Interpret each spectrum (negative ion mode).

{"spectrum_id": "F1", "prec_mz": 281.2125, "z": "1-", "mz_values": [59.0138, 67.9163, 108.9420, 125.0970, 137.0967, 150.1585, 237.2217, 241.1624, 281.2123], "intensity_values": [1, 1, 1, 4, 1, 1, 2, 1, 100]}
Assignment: Ion C17H29O3-, likely [M-H]- of C17H30O3; structure open. Estimated probability 0.95. CE 27.5.
Assigned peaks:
  59.0138: C2H3O2-
  125.0970: C8H13O- (loss of C9H16O2)
  137.0967: C9H13O- (loss of C8H16O2)
  237.2217: C16H29O- (loss of CO2)
  281.2123: C17H29O3- precursor

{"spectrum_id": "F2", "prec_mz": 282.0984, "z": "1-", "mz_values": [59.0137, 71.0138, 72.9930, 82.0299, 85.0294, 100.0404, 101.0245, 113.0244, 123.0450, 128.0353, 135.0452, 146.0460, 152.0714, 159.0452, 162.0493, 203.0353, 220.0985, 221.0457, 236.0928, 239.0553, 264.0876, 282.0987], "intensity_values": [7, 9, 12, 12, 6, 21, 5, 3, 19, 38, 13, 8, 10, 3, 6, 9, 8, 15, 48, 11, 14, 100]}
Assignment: The ion is C13H16NO6-. Likely class: Phenols. Estimated probability 1.00. CE 27.5.
Assigned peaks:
  59.0137: C2H3O2-
  71.0138: C3H3O2-
  72.9930: C2HO3-
  82.0299: C4H4NO-
  85.0294: C4H5O2- (loss of C9H11NO4)
  100.0404: C4H6NO2- (loss of C9H10O4)
  101.0245: C4H5O3- (loss of C9H11NO3)
  113.0244: C5H5O3- (loss of C8H11NO3)
  123.0450: C7H7O2- (loss of C6H9NO4)
  128.0353: C5H6NO3- (loss of C8H10O3)
  135.0452: C8H7O2- (loss of C5H9NO4)
  146.0460: C5H8NO4- (loss of C8H8O2)
  152.0714: C8H10NO2- (loss of C5H6O4)
  159.0452: C10H7O2- (loss of C3H9NO4)
  203.0353: C11H7O4- (loss of C2H9NO2)
  220.0985: C12H14NO3- (loss of CH2O3)
  221.0457: C11H9O5- (loss of C2H7NO)
  236.0928: C12H14NO4- (loss of CH2O2)
  239.0553: C11H11O6- (loss of C2H5N)
  264.0876: C13H14NO5- (loss of H2O)
  282.0987: C13H16NO6- precursor

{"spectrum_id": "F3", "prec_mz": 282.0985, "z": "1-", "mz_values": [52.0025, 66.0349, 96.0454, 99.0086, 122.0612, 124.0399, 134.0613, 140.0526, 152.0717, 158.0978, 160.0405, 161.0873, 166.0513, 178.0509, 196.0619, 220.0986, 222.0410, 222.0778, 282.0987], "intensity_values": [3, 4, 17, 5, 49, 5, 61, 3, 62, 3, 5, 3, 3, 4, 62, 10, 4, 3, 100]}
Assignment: The ion is C13H16NO6-. Estimated probability 0.99. CE 27.5.
Assigned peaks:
  66.0349: C4H4N-
  96.0454: C5H6NO- (loss of C8H10O5)
  99.0086: C4H3O3- (loss of C9H13NO3)
  122.0612: C7H8NO- (loss of C6H8O5)
  124.0399: C6H6NO2- (loss of C7H10O4)
  134.0613: C8H8NO- (loss of C5H8O5)
  152.0717: C8H10NO2- (loss of C5H6O4)
  158.0978: C11H12N- (loss of C2H4O6)
  160.0405: C9H6NO2- (loss of C4H10O4)
  166.0513: C8H8NO3- (loss of C5H8O3)
  178.0509: C9H8NO3- (loss of C4H8O3)
  196.0619: C9H10NO4- (loss of C4H6O2)
  220.0986: C12H14NO3- (loss of CH2O3)
  222.0410: C10H8NO5- (loss of C3H8O)
  222.0778: C11H12NO4- (loss of C2H4O2)
  282.0987: C13H16NO6- precursor

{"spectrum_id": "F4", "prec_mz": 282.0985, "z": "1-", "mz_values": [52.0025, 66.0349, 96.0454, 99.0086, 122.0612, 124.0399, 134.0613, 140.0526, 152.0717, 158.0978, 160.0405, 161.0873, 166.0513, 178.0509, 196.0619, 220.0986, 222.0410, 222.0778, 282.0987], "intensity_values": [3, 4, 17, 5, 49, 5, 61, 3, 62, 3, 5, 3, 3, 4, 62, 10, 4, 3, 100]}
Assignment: The ion is C13H16NO6-. Estimated probability 0.99. CE 27.5.
Assigned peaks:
  66.0349: C4H4N-
  96.0454: C5H6NO- (loss of C8H10O5)
  99.0086: C4H3O3- (loss of C9H13NO3)
  122.0612: C7H8NO- (loss of C6H8O5)
  124.0399: C6H6NO2- (loss of C7H10O4)
  134.0613: C8H8NO- (loss of C5H8O5)
  152.0717: C8H10NO2- (loss of C5H6O4)
  158.0978: C11H12N- (loss of C2H4O6)
  160.0405: C9H6NO2- (loss of C4H10O4)
  166.0513: C8H8NO3- (loss of C5H8O3)
  178.0509: C9H8NO3- (loss of C4H8O3)
  196.0619: C9H10NO4- (loss of C4H6O2)
  220.0986: C12H14NO3- (loss of CH2O3)
  222.0410: C10H8NO5- (loss of C3H8O)
  222.0778: C11H12NO4- (loss of C2H4O2)
  282.0987: C13H16NO6- precursor

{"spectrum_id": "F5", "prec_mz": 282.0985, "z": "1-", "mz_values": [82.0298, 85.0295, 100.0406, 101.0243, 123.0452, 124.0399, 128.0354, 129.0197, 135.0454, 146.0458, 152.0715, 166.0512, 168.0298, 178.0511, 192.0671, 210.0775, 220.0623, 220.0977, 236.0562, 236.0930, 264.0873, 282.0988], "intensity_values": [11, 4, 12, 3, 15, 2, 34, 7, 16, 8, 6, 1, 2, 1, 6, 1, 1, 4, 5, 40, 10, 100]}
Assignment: The ion is C13H16NO6-. Estimated probability 1.00. CE 27.5.
Assigned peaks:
  82.0298: C4H4NO-
  85.0295: C4H5O2- (loss of C9H11NO4)
  100.0406: C4H6NO2- (loss of C9H10O4)
  101.0243: C4H5O3- (loss of C9H11NO3)
  123.0452: C7H7O2- (loss of C6H9NO4)
  124.0399: C6H6NO2- (loss of C7H10O4)
  128.0354: C5H6NO3- (loss of C8H10O3)
  129.0197: C5H5O4- (loss of C8H11NO2)
  135.0454: C8H7O2- (loss of C5H9NO4)
  146.0458: C5H8NO4- (loss of C8H8O2)
  152.0715: C8H10NO2- (loss of C5H6O4)
  168.0298: C7H6NO4- (loss of C6H10O2)
  192.0671: C10H10NO3- (loss of C3H6O3)
  220.0977: C12H14NO3- (loss of CH2O3)
  236.0562: C11H10NO5- (loss of C2H6O)
  236.0930: C12H14NO4- (loss of CH2O2)
  264.0873: C13H14NO5- (loss of H2O)
  282.0988: C13H16NO6- precursor

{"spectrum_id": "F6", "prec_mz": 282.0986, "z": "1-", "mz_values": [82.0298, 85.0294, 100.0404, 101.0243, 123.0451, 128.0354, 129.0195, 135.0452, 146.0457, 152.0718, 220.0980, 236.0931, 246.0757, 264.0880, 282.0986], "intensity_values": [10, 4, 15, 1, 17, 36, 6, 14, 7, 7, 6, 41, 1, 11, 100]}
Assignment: The ion is C13H16NO6-. Estimated probability 1.00. CE 27.5.
Assigned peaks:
  82.0298: C4H4NO-
  85.0294: C4H5O2- (loss of C9H11NO4)
  100.0404: C4H6NO2- (loss of C9H10O4)
  123.0451: C7H7O2- (loss of C6H9NO4)
  128.0354: C5H6NO3- (loss of C8H10O3)
  129.0195: C5H5O4- (loss of C8H11NO2)
  135.0452: C8H7O2- (loss of C5H9NO4)
  146.0457: C5H8NO4- (loss of C8H8O2)
  152.0718: C8H10NO2- (loss of C5H6O4)
  220.0980: C12H14NO3- (loss of CH2O3)
  236.0931: C12H14NO4- (loss of CH2O2)
  264.0880: C13H14NO5- (loss of H2O)
  282.0986: C13H16NO6- precursor

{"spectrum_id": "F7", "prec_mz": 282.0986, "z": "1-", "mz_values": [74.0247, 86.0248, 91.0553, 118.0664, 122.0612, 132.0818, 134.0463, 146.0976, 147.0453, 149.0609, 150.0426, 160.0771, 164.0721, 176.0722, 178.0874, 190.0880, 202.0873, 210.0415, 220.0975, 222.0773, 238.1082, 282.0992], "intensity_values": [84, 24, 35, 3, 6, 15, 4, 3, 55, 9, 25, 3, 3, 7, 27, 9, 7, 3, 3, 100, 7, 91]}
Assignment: The ion is C13H16NO6-. Estimated probability 1.00. CE 27.5.
Assigned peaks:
  74.0247: C2H4NO2-
  86.0248: C3H4NO2- (loss of C10H12O4)
  91.0553: C7H7- (loss of C6H9NO6)
  122.0612: C7H8NO- (loss of C6H8O5)
  132.0818: C9H10N- (loss of C4H6O6)
  147.0453: C9H7O2- (loss of C4H9NO4)
  149.0609: C9H9O2- (loss of C4H7NO4)
  176.0722: C10H10NO2- (loss of C3H6O4)
  178.0874: C10H12NO2- (loss of C3H4O4)
  190.0880: C11H12NO2- (loss of C2H4O4)
  202.0873: C12H12NO2- (loss of CH4O4)
  222.0773: C11H12NO4- (loss of C2H4O2)
  238.1082: C12H16NO4- (loss of CO2)
  282.0992: C13H16NO6- precursor

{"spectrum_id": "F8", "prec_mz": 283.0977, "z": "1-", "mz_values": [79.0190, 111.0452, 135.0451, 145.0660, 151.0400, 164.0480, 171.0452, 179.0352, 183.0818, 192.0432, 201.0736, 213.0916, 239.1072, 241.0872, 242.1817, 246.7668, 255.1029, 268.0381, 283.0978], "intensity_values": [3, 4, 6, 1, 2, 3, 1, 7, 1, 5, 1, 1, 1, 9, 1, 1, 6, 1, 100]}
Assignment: The ion is C17H15O4-. Estimated probability 1.00. CE 27.5.
Assigned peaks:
  79.0190: C5H3O-
  111.0452: C6H7O2- (loss of C11H8O2)
  135.0451: C8H7O2- (loss of C9H8O2)
  145.0660: C10H9O- (loss of C7H6O3)
  151.0400: C8H7O3- (loss of C9H8O)
  164.0480: C9H8O3-•
  171.0452: C11H7O2- (loss of C6H8O2)
  179.0352: C9H7O4- (loss of C8H8)
  183.0818: C13H11O- (loss of C4H4O3)
  192.0432: C10H8O4-•
  213.0916: C14H13O2- (loss of C3H2O2)
  239.1072: C16H15O2- (loss of CO2)
  241.0872: C15H13O3- (loss of C2H2O)
  255.1029: C16H15O3- (loss of CO)
  283.0978: C17H15O4- precursor

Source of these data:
Source given for the study: Coptis chinensis
MS platform: Q Exactive
Data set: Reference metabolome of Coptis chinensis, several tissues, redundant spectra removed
